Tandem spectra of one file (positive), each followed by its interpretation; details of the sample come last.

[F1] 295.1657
55.055	22
70.065	25
72.081	78
83.049	22
84.081	38
86.096	69	C5H12N+
91.054	38	C7H7+
96.044	173
98.060	25
101.060	24
116.071	66
118.086	35
119.049	63	C8H7O+ loss of C7H16N2O3
121.065	32	C8H9O+ loss of C7H14N2O3
130.087	32	C6H12NO2+ loss of C9H11NO2
132.102	21	C6H14NO2+ loss of C9H9NO2
136.076	999	C8H10NO+ loss of C7H13NO3
137.079	97
150.078	39
195.113	31
249.160	23	C14H21N2O2+ loss of CH2O2
295.165	404	C15H23N2O4+ precursor
Assignment: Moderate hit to H-Tyr-Leu-OH, CC(C)CC(NC(=O)C(N)Cc1ccc(O)cc1)C(=O)O; C15H22N2O4 as [M+H]+. The formula is firmer than the structure. Alternative with the same formula: H-Tyr-Ile-OH (CCC(C)C(NC(=O)C(N)Cc1ccc(O)cc1)C(=O)O). Compound class: Carboxylic acids and derivatives. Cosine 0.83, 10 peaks. Retention 2.0 min.

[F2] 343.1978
70.065	118	C4H8N+
71.049	18	C4H7O+
72.081	107	C4H10N+
84.081	33	C5H10N+
86.097	206	C5H12N+
87.044	30	C4H7O2+
89.060	28	C4H9O2+
98.060	27	C5H8NO+
102.055	24	C4H8NO2+
116.071	434	C5H10NO2+
120.066	25	C4H10NO3+
141.102	51	C7H13N2O+
146.093	75	C5H12N3O2+ loss of C10H15NO3
147.044	33	C9H7O2+ loss of C6H20N4O3
155.118	25	C8H15N2O+ loss of C7H12N2O4
165.055	27	C9H9O3+ loss of C6H18N4O2
169.097	20	C8H13N2O2+ loss of C7H14N2O3
181.050	50	C9H9O4+ loss of C6H18N4O
183.113	30	C9H15N2O2+ loss of C6H12N2O3
186.124	78	C8H16N3O2+ loss of C7H11NO3
198.113	22	C10H16NO3+ loss of C5H11N3O2
200.140	98	C9H18N3O2+ loss of C6H9NO3
201.124	137	C9H17N2O3+ loss of C6H10N2O2
226.118	28	C10H16N3O3+ loss of C5H11NO2
228.134	25	C10H18N3O3+ loss of C5H9NO2
229.118	20	C10H17N2O4+ loss of C5H10N2O
325.186	16
343.198	999	C15H27N4O5+ precursor
Assignment: C15H27N4O5+; most likely C15H26N4O5 as [M+H]+. No structure assigned. Confidence 0.74. Retention 2.0 min.

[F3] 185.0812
83.086	44	C6H11+ loss of C3H2O4
93.070	33
109.065	27
110.036	58
111.044	20
111.081	43	C7H11O+ loss of C2H2O3
125.060	407	C7H9O2+ loss of C2H4O2
126.063	33
126.092	120
139.039	29
139.076	114	C8H11O2+ loss of CH2O2
139.087	23
153.055	999	C8H9O3+ loss of CH4O
154.058	56
154.063	244	C8H10O3+•
155.065	21
167.070	24
168.102	22
170.057	67
185.081	331	C9H13O4+ precursor
Assignment: C9H13O4+; most likely C9H12O4 as [M+H]+. No structure assigned. Confidence 0.97. Retention 2.0 min.
Chance of each structure for C9H12O4 [M+H]+: 2,4,5-trimethoxyphenol, COc1cc(OC)c(OC)cc1O, p=20%; 3,4,5-Trimethoxyphenol, COc1cc(O)cc(OC)c1OC, p=8%; something else, p=72%

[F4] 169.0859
65.039	133	C5H5+ loss of C4H8O3
67.055	45	C5H7+ loss of C4H6O3
71.049	64	C4H7O+ loss of C5H6O2
72.045	97
79.054	67	C6H7+ loss of C3H6O3
81.070	212	C6H9+ loss of C3H4O3
93.034	112	C6H5O+ loss of C3H8O2
95.086	222	C7H11+ loss of C2H2O3
99.044	124	C5H7O2+ loss of C4H6O
99.080	242	C6H11O+ loss of C3H2O2
107.086	79	C8H11+ loss of CH2O3
109.029	78	C6H5O2+ loss of C3H8O
109.065	389	C7H9O+ loss of C2H4O2
110.036	46
111.044	999	C6H7O2+ loss of C3H6O
111.081	46	C7H11O+ loss of C2H2O2
112.048	70
123.081	354	C8H11O+ loss of CH2O2
124.112	44
125.060	312	C7H9O2+ loss of C2H4O
127.076	47	C7H11O2+ loss of C2H2O
141.055	121	C7H9O3+ loss of C2H4
141.091	72	C8H13O2+ loss of CO
151.039	89
151.075	199	C9H11O2+ loss of H2O
152.071	65
155.034	97
169.086	476	C9H13O3+ precursor
Assignment: C9H13O3+; most likely C9H12O3 as [M+H]+. No structure assigned. Confidence 0.87. Retention 2.1 min.

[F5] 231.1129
56.050	21	C3H6N+ loss of C10H9NO2
72.045	43
74.024	52	C2H4NO2+ loss of C11H11N
86.097	27
102.055	31	C4H8NO2+ loss of C9H7N
118.050	170
130.065	155	C9H8N+ indolylmethyl (quinolinium)
144.081	83	C10H10N+ loss of C3H5NO2
146.060	104	C9H8NO+ loss of C4H7NO
154.065	59	C11H8N+ loss of C2H7NO2
157.089	25
158.096	999	C11H12N+ loss of C2H3NO2
159.100	127
168.081	179	C12H10N+ loss of CH5NO2
169.084	22
188.071	324	C11H10NO2+ loss of C2H5N
189.074	35
196.076	20	C13H10NO+ loss of H2O + NH3
214.086	276	C13H12NO2+ loss of NH3
215.090	47
231.113	191	C13H15N2O2+ precursor
Assignment: Neutral formula C13H14N2O2 ([M+H]+); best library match Tetrahydroharman-3-carboxylic acid, SMILES CC1NC(C(=O)O)Cc2c1[nH]c1ccccc21. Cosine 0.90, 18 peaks. Retention 2.1 min.

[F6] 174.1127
55.055	22
69.070	91	C5H9+ loss of C3H7NO3
70.065	21
72.081	34
86.096	30
93.070	35
95.085	83	C7H11+ loss of CH5NO3
97.065	82	C6H9O+ loss of C2H7NO2
100.112	38
106.992	30
110.060	28
110.096	21
111.081	26
125.003	58
126.092	37
128.107	30
128.144	27
138.092	66	C8H12NO+ loss of 2 H2O
139.076	39
156.102	999	C8H14NO2+ loss of H2O
156.138	215
157.105	106
158.003	22
174.113	59	C8H16NO3+ precursor
Assignment: Composition C8H16NO3+; not identified further. Confidence 1.00. Retention 2.1 min.

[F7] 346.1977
70.065	29
72.081	262	C4H10N+
84.081	36
86.097	237	C5H12N+
88.039	35
116.071	25
125.060	34
127.087	76	C6H11N2O+
132.102	99	C6H14NO2+
141.103	41	C7H13N2O+
142.087	65	C7H12NO2+
143.118	27
153.055	261	C8H9O3+ loss of C7H19N3O3
154.063	45
169.097	61	C8H13N2O2+ loss of C7H15NO4
170.057	49
171.113	24
185.081	999	C9H13O4+ loss of C6H15N3O2
186.085	57
186.124	95	C8H16N3O2+ loss of C7H12O4
187.108	888	C8H15N2O3+ loss of C7H13NO3
188.111	89
200.140	56	C9H18N3O2+ loss of C6H10O4
201.124	195	C9H17N2O3+ loss of C6H11NO3
214.119	41	C9H16N3O3+ loss of C6H12O3
215.103	215	C9H15N2O4+ loss of C6H13NO2
216.106	25
229.118	34
Assignment: C15H28N3O6+; most likely C15H27N3O6 as [M+H]+. No structure assigned. Confidence 0.96. Retention 2.2 min.

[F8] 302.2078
70.065	96	C4H8N+
72.081	582	C4H10N+
73.084	28
76.039	28
84.081	84	C5H10N+
86.096	999	C5H12N+
87.100	55
114.055	32
116.071	28
118.086	69	C5H12NO2+ loss of C9H16N2O2
129.103	36
132.102	103	C6H14NO2+ loss of C8H14N2O2
137.060	131	C8H9O2+ loss of C6H19N3O2
143.118	556	C7H15N2O+ loss of C7H13NO3
144.030	25
144.102	35
144.121	34
157.134	812	C8H17N2O+ loss of C6H11NO3
158.137	72
171.113	216	C8H15N2O2+ loss of C6H13NO2
172.116	24
185.129	245	C9H17N2O2+ loss of C5H11NO2
189.124	30
190.035	26
195.092	131
203.139	51	C9H19N2O3+ loss of C5H9NO
231.171	51	C11H23N2O3+ loss of C3H5NO
285.123	194
Assignment: C14H28N3O4+; most likely C14H27N3O4 as [M+H]+. No structure assigned. Confidence 0.98. Retention 2.2 min.

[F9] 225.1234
93.070	206	C7H9+ loss of C4H8N2O3
95.049	252	C6H7O+ loss of C5H10N2O2
99.044	257	C5H7O2+ loss of C6H10N2O
105.070	517	C8H9+ loss of C3H8N2O3
109.065	321	C7H9O+ loss of C4H8N2O2
112.039	280	C5H6NO2+ loss of C6H11NO
119.086	201	C9H11+ loss of C2H6N2O3
123.081	341	C8H11O+ loss of C3H6N2O2
133.102	290	C10H13+ loss of CH4N2O3
149.096	402	C10H13O+ loss of CH4N2O2
151.075	548	C9H11O2+ loss of C2H6N2O
161.096	453
161.107	429	C10H13N2+ loss of CH2O2 + H2O
167.070	676	C9H11O3+ loss of C2H6N2
167.107	359	C10H15O2+ loss of CH2N2O
178.063	380	C10H10O3+•
179.107	243
179.118	853	C10H15N2O+ loss of CH2O2
180.102	224	C10H14NO2+ loss of CH3NO
181.086	229	C10H13O3+ loss of CH4N2
183.077	260	C8H11N2O3+ loss of C3H6
189.102	245	C11H13N2O+ loss of 2 H2O
207.102	398
207.113	767	C11H15N2O2+ loss of H2O
208.097	228	C11H14NO3+ loss of NH3
209.081	278
211.071	570
225.123	999	C11H17N2O3+ precursor
Assignment: C11H17N2O3+; most likely C11H16N2O3 as [M+H]+. No structure assigned. Confidence 0.84. Retention 2.2 min.

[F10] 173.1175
55.018	27
67.055	21
81.070	182	C6H9+ loss of C3H8O3
85.029	21
95.086	218	C7H11+ loss of C2H6O3
97.065	999	C6H9O+ loss of C3H8O2
98.068	67
123.081	189	C8H11O+ loss of CH6O2
141.091	763	C8H13O2+ loss of CH4O
142.095	73
156.102	194
Assignment: C9H17O3+; most likely C9H16O3 as [M+H]+. No structure assigned. Confidence 0.96. Retention 2.2 min.
Chance of each structure for C9H16O3 [M+H]+: methyl 3-(oxan-3-yl)propanoate, COC(=O)CCC1CCCOC1, p=11%; something else, p=89%

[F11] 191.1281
59.050	258	C3H7O+ loss of C6H12O3
81.070	131	C6H9+ loss of C3H10O4
95.086	148	C7H11+ loss of C2H8O4
97.065	828	C6H9O+ loss of C3H10O3
98.068	62
123.081	168	C8H11O+ loss of CH8O3
141.091	999	C8H13O2+ loss of CH6O2
142.095	96
173.117	24
Assignment: C9H19O4+; most likely C9H18O4 as [M+H]+. No structure assigned. Confidence 0.96. Retention 2.2 min.
Chance of each structure for C9H18O4 [M+H]+: 2-(methoxymethyl)-4,6-dimethyloxane-3,5-diol, COCC1OC(C)C(O)C(C)C1O, p=4%; methyl (6S)-6,8-dihydroxyoctanoate, COC(=O)CCCCC(O)CCO, p=4%; 2-(methoxymethyl)-5,6-dimethyloxane-3,4-diol, COCC1OC(C)C(C)C(O)C1O, p=4%; something else, p=88%

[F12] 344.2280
72.081	32
86.096	27
87.044	29
89.060	999	C4H9O2+ from *CCOCCO
90.063	46
133.086	613	C6H13O3+ from *CCOCCOCCO
134.089	44
177.112	110	C8H17O4+ from *CCOCCOCCOCCO
187.108	40
239.149	22
283.175	24
327.201	224	C14H31O8+ loss of NH3
328.205	35
Assignment: heptaethylene glycol, OCCOCCOCCOCCOCCOCCOCCO; C14H30O8, [M+NH4]+. No standard was run. Class: Organooxygen compounds. Confidence 0.96. Retention 2.2 min.
Chance of each structure for C14H30O8 [M+NH4]+: heptaethylene glycol, OCCOCCOCCOCCOCCOCCOCCO, p=96%; something else, p=4%

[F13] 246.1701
69.070	61	C5H9+ loss of C7H15NO4
71.049	70	C4H7O+ loss of C8H17NO3
86.096	999
87.100	107
93.070	92	C7H9+ loss of C5H15NO4
95.049	469	C6H7O+ loss of C6H17NO3
95.085	109	C7H11+ loss of C5H13NO4
99.044	958	C5H7O2+ loss of C7H17NO2
100.047	46
107.086	46	C8H11+ loss of C4H13NO4
109.065	365	C7H9O+ loss of C5H15NO3
111.080	61	C7H11O+ loss of C5H13NO3
123.081	72	C8H11O+ loss of C4H13NO3
124.087	72
132.102	42
133.101	213	C10H13+ loss of C2H11NO4
135.081	469	C9H11O+ loss of C3H13NO3
151.112	264	C10H15O+ loss of C2H9NO3
153.091	493	C9H13O2+ loss of C3H11NO2
154.094	67
169.122	384	C10H17O2+ loss of C2H7NO2
170.126	47
175.112	209	C12H15O+ loss of H9NO3
193.123	428	C12H17O2+ loss of 2 H2O + NH3
194.126	63
211.133	594	C12H19O3+ loss of H2O + NH3
212.136	85
229.143	46	C12H21O4+ loss of NH3
Assignment: Composition C12H24NO4+; not identified further. Confidence 1.00. Retention 2.2 min.

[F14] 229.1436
71.049	134	C4H7O+ loss of C8H14O3
83.060	81
86.096	48
93.070	105	C7H9+ loss of C5H12O4
95.049	592	C6H7O+ loss of C6H14O3
95.085	54	C7H11+ loss of C5H10O4
96.053	46
99.044	999	C5H7O2+ loss of C7H14O2
100.047	55
105.070	47	C8H9+ loss of C4H12O4
107.086	58	C8H11+ loss of C4H10O4
109.065	248	C7H9O+ loss of C5H12O3
111.081	62	C7H11O+ loss of C5H10O3
133.101	139	C10H13+ loss of C2H8O4
135.081	411	C9H11O+ loss of C3H10O3
136.084	47
151.112	131	C10H15O+ loss of C2H6O3
153.091	209	C9H13O2+ loss of C3H8O2
156.102	80
158.096	147
169.122	255	C10H17O2+ loss of C2H4O2
174.113	55
175.112	104	C12H15O+ loss of 3 H2O
182.118	67
193.123	86	C12H17O2+ loss of 2 H2O
211.134	47	C12H19O3+ loss of H2O
212.038	87
214.087	55
Assignment: C12H21O4+; most likely C12H20O4 as [M+H]+. No structure assigned. Confidence 0.93. Retention 2.2 min.

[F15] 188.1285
69.070	68	C5H9+ loss of C4H9NO3
79.054	59	C6H7+ loss of C3H11NO3
81.070	88	C6H9+ loss of C3H9NO3
82.065	40
83.086	68	C6H11+ loss of C3H7NO3
93.070	33
95.086	230	C7H11+ loss of C2H7NO3
96.044	89	C5H6NO+ loss of C4H12O2
96.081	63	C6H10N+ loss of C3H8O3
96.089	34
97.065	73	C6H9O+ loss of C3H9NO2
105.070	58	C8H9+ loss of CH9NO3
110.060	261	C6H8NO+ loss of C3H10O2
110.097	507	C7H12N+ loss of C2H6O3
111.100	41
123.081	427	C8H11O+ loss of CH7NO2
124.084	123
138.092	999	C8H12NO+ loss of CH6O2
139.095	91
140.107	161	C8H14NO+ loss of CH4O2
141.091	49	C8H13O2+ loss of CH5NO
151.075	152
152.079	50
156.102	559	C8H14NO2+ loss of CH4O
157.105	50
169.086	64
170.118	599	C9H16NO2+ loss of H2O
171.121	60
Assignment: Composition C9H18NO3+; not identified further. Confidence 0.99. Retention 2.2 min.

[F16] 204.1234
79.054	70	C6H7+ loss of C3H11NO4
81.070	152	C6H9+ loss of C3H9NO4
95.086	187	C7H11+ loss of C2H7NO4
97.065	25
105.070	95	C8H9+ loss of CH9NO4
107.086	20
109.065	83	C7H9O+ loss of C2H9NO3
123.081	999	C8H11O+ loss of CH7NO3
124.084	80
125.060	23
133.065	39
137.060	92	C8H9O2+ loss of CH9NO2
141.091	244	C8H13O2+ loss of CH5NO2
143.107	69	C8H15O2+ loss of CH3NO2
151.075	946	C9H11O2+ loss of 2 H2O + NH3
152.079	78
158.081	28
169.086	645	C9H13O3+ loss of H2O + NH3
170.089	68
171.102	56
187.097	700	C9H15O4+ loss of NH3
188.100	68
Assignment: Composition C9H18NO4+; not identified further. Confidence 1.00. Retention 2.2 min.

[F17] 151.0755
67.055	42	C5H7+ loss of C4H4O2
79.054	73	C6H7+ loss of C3H4O2
81.070	40	C6H9+ loss of C3H2O2
82.014	35
86.993	23
89.060	22
93.070	60	C7H9+ loss of C2H2O2
95.049	86	C6H7O+ loss of C3H4O
95.086	119	C7H11+ loss of C2O2
100.024	111
105.003	39
105.070	166	C8H9+ loss of CH2O2
107.049	22
107.086	36
109.065	26
110.009	61
123.081	999	C8H11O+ loss of CO
124.084	89
128.019	228
129.020	24
133.065	31
135.081	23
151.076	104	C9H11O2+ precursor
Assignment: Composition C9H11O2+; not identified further. Confidence 0.96. Retention 2.2 min.

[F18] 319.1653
70.065	35	C4H8N+
72.081	44	C4H10N+
84.081	108	C5H10N+
86.096	166	C5H12N+
101.060	27	C5H9O2+
104.053	35
113.071	85	C5H9N2O+
116.071	30	C5H10NO2+
119.061	25	C7H7N2+
120.081	22	C8H10N+ loss of C9H13NO4
130.086	30	C6H12NO2+ loss of C11H11NO2
132.102	38	C6H14NO2+ loss of C11H9NO2
133.032	34
143.118	252	C7H15N2O+ loss of C10H8O3
150.058	120
159.112	24	C7H15N2O2+ loss of C10H8O2
161.074	29
171.113	46	C8H15N2O2+ loss of C9H8O2
173.129	28	C8H17N2O2+ loss of C9H6O2
174.092	20	C11H12NO+ loss of C6H11NO3
203.093	45
212.144	37	C15H18N+ loss of C2H5NO4
219.113	149	C12H15N2O2+ loss of C5H8O2
220.116	21
221.103	29
240.138	48	C16H18NO+ loss of CH5NO3
301.154	26	C17H21N2O3+ loss of H2O
319.165	999	C17H23N2O4+ precursor
Assignment: Composition C17H23N2O4+; not identified further. This ion alone may not settle the call. Confidence 0.93. Retention 2.2 min.

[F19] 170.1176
55.055	115	C4H7+ loss of C5H9NO2
67.055	148	C5H7+ loss of C4H9NO2
69.070	146	C5H9+ loss of C4H7NO2
79.054	145	C6H7+ loss of C3H9NO2
81.070	180	C6H9+ loss of C3H7NO2
83.086	122	C6H11+ loss of C3H5NO2
85.065	311	C5H9O+ loss of C4H7NO
93.070	246	C7H9+ loss of C2H7NO2
95.086	646	C7H11+ loss of C2H5NO2
96.089	114
97.065	889	C6H9O+ loss of C3H7NO
100.112	212	C6H14N+ loss of C3H2O2
107.086	314	C8H11+ loss of CH5NO2
109.065	183	C7H9O+ loss of C2H7NO
110.060	628	C6H8NO+ loss of C3H8O
110.097	434	C7H12N+ loss of C2H4O2
111.044	132	C6H7O2+ loss of C3H9N
111.081	309	C7H11O+ loss of C2H5NO
123.081	442	C8H11O+ loss of CH5NO
124.084	170
125.096	256	C8H13O+ loss of CH3NO
127.112	149	C8H15O+ loss of HNCO
135.081	140	C9H11O+ loss of H2O + NH3
138.092	999	C8H12NO+ loss of CH4O
139.076	130	C8H11O2+ loss of CH5N
140.107	387	C8H14NO+ loss of CH2O
153.091	229	C9H13O2+ loss of NH3
170.118	667	C9H16NO2+ precursor
Assignment: Composition C9H16NO2+; not identified further. Confidence 1.00. Possibly an in-source product of F15. Retention 2.2 min.

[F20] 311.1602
55.055	50	C4H7+
59.050	9	C3H7O+
70.065	11	C4H8N+
72.081	6	C4H10N+
82.065	6	C5H8N+
83.049	17	C5H7O+
84.081	13	C5H10N+
86.096	6	C5H12N+
97.065	6	C6H9O+
101.060	52	C5H9O2+
111.055	12	C5H7N2O+
112.039	17	C5H6NO2+ loss of C10H17NO3
116.071	6	C5H10NO2+ loss of C10H13NO3
149.071	9	C8H9N2O+ loss of C7H14O4
175.087	12	C10H11N2O+ loss of C5H12O4
176.057	8
193.098	108	C10H13N2O2+ loss of C5H10O3
194.101	12
211.108	127	C10H15N2O3+ loss of C5H8O2
211.145	6	C11H19N2O2+ loss of C4H4O3
212.111	15
293.150	40	C15H21N2O4+ loss of H2O
294.153	7
311.160	999	C15H23N2O5+ precursor
Assignment: Ion formula probably C15H23N2O5+. Confidence 0.68. Retention 2.3 min.
Chance of each structure for C15H22N2O5 [M+H]+: 5-[[3-(4-carboxybutoxy)-2-pyridinyl]amino]pentanoic acid, O=C(O)CCCCNc1ncccc1OCCCCC(=O)O, p=31%; O=C(O)CCCCN(CCCCC(=O)O)c1ncccc1O (in silico), p=3%; something else, p=66%

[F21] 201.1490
67.055	115	C5H7+ loss of C6H14O3
69.070	85	C5H9+ loss of C6H12O3
71.049	528	C4H7O+ loss of C7H14O2
73.065	498	C4H9O+ loss of C7H12O2
81.070	225	C6H9+ loss of C5H12O3
85.065	157	C5H9O+ loss of C6H12O2
86.096	194
93.070	353	C7H9+ loss of C4H12O3
95.049	96	C6H7O+ loss of C5H14O2
95.086	531	C7H11+ loss of C4H10O3
97.065	999	C6H9O+ loss of C5H12O2
99.044	269	C5H7O2+ loss of C6H14O
99.080	730	C6H11O+ loss of C5H10O2
105.070	173	C8H9+ loss of C3H12O3
107.086	112	C8H11+ loss of C3H10O3
111.081	146	C7H11O+ loss of C4H10O2
123.081	119	C8H11O+ loss of C3H10O2
127.076	91	C7H11O2+ loss of C4H10O
131.974	95
137.096	110	C9H13O+ loss of C2H8O2
137.133	204	C10H17+ loss of CH2O2 + H2O
147.117	129	C11H15+ loss of 3 H2O
153.127	114	C10H17O+ loss of CH4O2
155.107	84	C9H15O2+ loss of C2H6O
165.091	143
165.128	165	C11H17O+ loss of 2 H2O
183.102	136
183.138	454	C11H19O2+ loss of H2O
Assignment: The ion is best explained as C11H21O3+. Retention 2.3 min.

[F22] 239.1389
73.065	62	C4H9O+ loss of C8H10N2O2
84.081	120	C5H10N+ loss of C7H9NO3
89.060	138
99.044	56	C5H7O2+ loss of C7H12N2O
111.081	65	C7H11O+ loss of C5H8N2O2
117.091	80	C6H13O2+ loss of C6H6N2O
123.081	75	C8H11O+ loss of C4H8N2O2
130.086	47	C6H12NO2+ loss of C6H7NO
133.086	62
134.097	928	C9H12N+ loss of C3H7NO3
135.100	120
158.097	47	C11H12N+ loss of CH7NO3
162.055	63	C9H8NO2+ loss of C3H11NO
163.075	44	C10H11O2+ loss of C2H8N2O
175.123	414	C11H15N2+ loss of CH2O2 + H2O
176.107	115	C11H14NO+ loss of CH5NO2
176.126	45
193.134	120	C11H17N2O+ loss of CH2O2
197.093	87	C9H13N2O3+ loss of C3H6
197.129	412	C10H17N2O2+ loss of C2H2O
198.132	61
221.092	59
221.128	999	C12H17N2O2+ loss of H2O
222.076	143
222.132	138
223.154	76
225.087	309
239.139	343	C12H19N2O3+ precursor
Assignment: Composition C12H19N2O3+; not identified further. Class: Carboxylic acids and derivatives. Confidence 1.00. Retention 2.3 min.
